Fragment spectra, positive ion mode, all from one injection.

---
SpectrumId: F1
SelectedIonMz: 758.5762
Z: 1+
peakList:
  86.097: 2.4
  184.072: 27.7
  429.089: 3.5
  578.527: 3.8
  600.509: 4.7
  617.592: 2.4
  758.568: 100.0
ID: Level 3: PC 34:2 | C42H80NO8P | [M+H]+. Elutes at 419 s.
Peaks: 184.072 = C5H15NO4P+ | 600.509 = C35H71NO4P+ | 758.568 = C42H81NO8P+ (precursor)

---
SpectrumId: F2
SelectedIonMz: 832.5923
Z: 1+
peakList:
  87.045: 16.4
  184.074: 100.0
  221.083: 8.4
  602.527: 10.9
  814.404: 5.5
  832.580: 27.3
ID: [M+H]+ of PC 40:7, C48H82NO8P (rule-based lipid annotation). Elutes at 621 s.
Peaks: 87.045 = C4H7O2+ | 832.580 = C48H83NO8P+ (precursor)

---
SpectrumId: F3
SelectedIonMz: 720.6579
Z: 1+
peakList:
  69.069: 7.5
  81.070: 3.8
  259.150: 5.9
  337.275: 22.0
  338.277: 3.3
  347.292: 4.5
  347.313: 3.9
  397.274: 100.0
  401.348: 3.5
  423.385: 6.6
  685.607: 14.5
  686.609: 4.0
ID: Head-group and chain ions give diacylglycerol: DG 18:2_24:1, C45H82O5, [M+NH4]+. Elutes at 440 s.
Peaks: 69.069 = C5H9+ | 337.275 = C21H37O3+ | 347.292 = C23H39O2+ | 423.385 = C27H51O3+

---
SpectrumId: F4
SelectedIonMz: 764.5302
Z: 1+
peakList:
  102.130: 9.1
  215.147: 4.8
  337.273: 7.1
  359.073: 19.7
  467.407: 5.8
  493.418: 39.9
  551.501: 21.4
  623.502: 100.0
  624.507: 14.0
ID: PE 38:6, C43H74NO8P, [M+H]+; phosphatidylethanolamine by its class-specific fragments. Elutes at 455 s.
Peaks: 337.273 = C21H37O3+ | 467.407 = C29H55O4+ | 551.501 = C35H67O4+ | 623.502 = C41H67O4+

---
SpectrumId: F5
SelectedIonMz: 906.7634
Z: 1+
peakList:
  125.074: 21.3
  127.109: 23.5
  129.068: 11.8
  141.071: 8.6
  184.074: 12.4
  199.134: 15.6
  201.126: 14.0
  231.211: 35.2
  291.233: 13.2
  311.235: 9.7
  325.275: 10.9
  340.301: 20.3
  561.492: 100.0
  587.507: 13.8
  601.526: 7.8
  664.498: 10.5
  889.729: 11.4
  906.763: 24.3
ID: The ion is C58H100NO6+. Class: Glycerolipids. Confidence 1.00. Elutes at 463 s.
Peaks: 184.074 = C9H12O4+• | 199.134 = C14H17N+• | 201.126 = C14H17O+ | 231.211 = C17H27+ | 291.233 = C19H31O2+ | 311.235 = C22H31O+ | 325.275 = C20H37O3+ | 340.301 = C24H38N+ | 889.729 = C58H97O6+ (NH3 lost) | 906.763 = C58H100NO6+ (precursor)

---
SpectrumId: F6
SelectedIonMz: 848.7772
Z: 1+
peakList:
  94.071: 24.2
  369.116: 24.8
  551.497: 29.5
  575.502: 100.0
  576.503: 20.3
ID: C53H102NO6+; most likely C53H98O6 as [M+NH4]+. No structure assigned. Confidence 0.94. Elutes at 716 s.
Peaks: 575.502 = C37H67O4+

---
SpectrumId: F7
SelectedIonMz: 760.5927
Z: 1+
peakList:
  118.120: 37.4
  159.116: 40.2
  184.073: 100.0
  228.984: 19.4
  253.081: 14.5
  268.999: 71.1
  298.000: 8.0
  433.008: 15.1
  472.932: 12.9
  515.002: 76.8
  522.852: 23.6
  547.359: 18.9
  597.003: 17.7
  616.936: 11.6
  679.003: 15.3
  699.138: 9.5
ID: Level 3: PC 34:1 | C42H82NO8P | [M+H]+. Elutes at 818 s.
Peaks: 159.116 = C12H15+ | 184.073 = C5H15NO4P+

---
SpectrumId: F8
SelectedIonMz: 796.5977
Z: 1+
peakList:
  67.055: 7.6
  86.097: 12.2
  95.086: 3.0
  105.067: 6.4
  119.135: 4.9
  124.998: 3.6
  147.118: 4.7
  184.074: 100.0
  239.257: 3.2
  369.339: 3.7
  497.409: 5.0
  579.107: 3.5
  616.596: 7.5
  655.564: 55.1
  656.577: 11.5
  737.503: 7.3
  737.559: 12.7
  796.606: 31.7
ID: C45H83NO8P+; most likely C45H82NO8P as [M+H]+. No structure assigned. Class: Glycerophospholipids. Confidence 0.90. Elutes at 412 s.
Peaks: 67.055 = C5H7+ | 86.097 = C5H12N+ | 147.118 = C11H15+ | 184.074 = C5H15NO4P+ | 497.409 = C30H58O3P+ | 655.564 = C43H75O4+ | 656.577 = C39H79NO4P+

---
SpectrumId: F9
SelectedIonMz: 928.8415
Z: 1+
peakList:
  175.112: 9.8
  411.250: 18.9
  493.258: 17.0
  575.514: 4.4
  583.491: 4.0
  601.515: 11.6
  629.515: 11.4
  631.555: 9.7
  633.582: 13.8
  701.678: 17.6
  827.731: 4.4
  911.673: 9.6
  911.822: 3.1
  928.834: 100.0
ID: The ion is C59H110NO6+. Class: Glycerolipids. Confidence 1.00. Elutes at 505 s.
Peaks: 175.112 = C12H15O+ | 411.250 = C26H35O4+ | 583.491 = C35H67O6+ | 601.515 = C39H69O4+ | 629.515 = C40H69O5+ | 631.555 = C40H73NO4+• | 633.582 = C41H77O4+ | 701.678 = C47H89O3+ | 827.731 = C53H97NO5+• | 928.834 = C59H110NO6+ (precursor)

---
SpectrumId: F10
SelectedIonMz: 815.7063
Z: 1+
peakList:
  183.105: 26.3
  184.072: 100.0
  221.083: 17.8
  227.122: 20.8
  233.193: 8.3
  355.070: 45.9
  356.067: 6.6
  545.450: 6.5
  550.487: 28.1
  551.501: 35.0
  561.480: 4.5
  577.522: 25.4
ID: [M+H]+ of SM 42:1;O2, C47H95N2O6P (rule-based lipid annotation). Elutes at 462 s.
Peaks: 184.072 = C5H15NO4P+

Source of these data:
MS platform: 6560 Q-TOF LC/MS
Study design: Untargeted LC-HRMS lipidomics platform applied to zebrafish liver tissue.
Preparation in this study: Lipid extraction of zebrafish liver; LC-MS/MS on an Agilent 6560 ion mobility Q-TOF, MS2 acquisition of pooled QC samples.
Run details: run type: pooled QC
Title: Lipidomics of zebrafish liver tissues
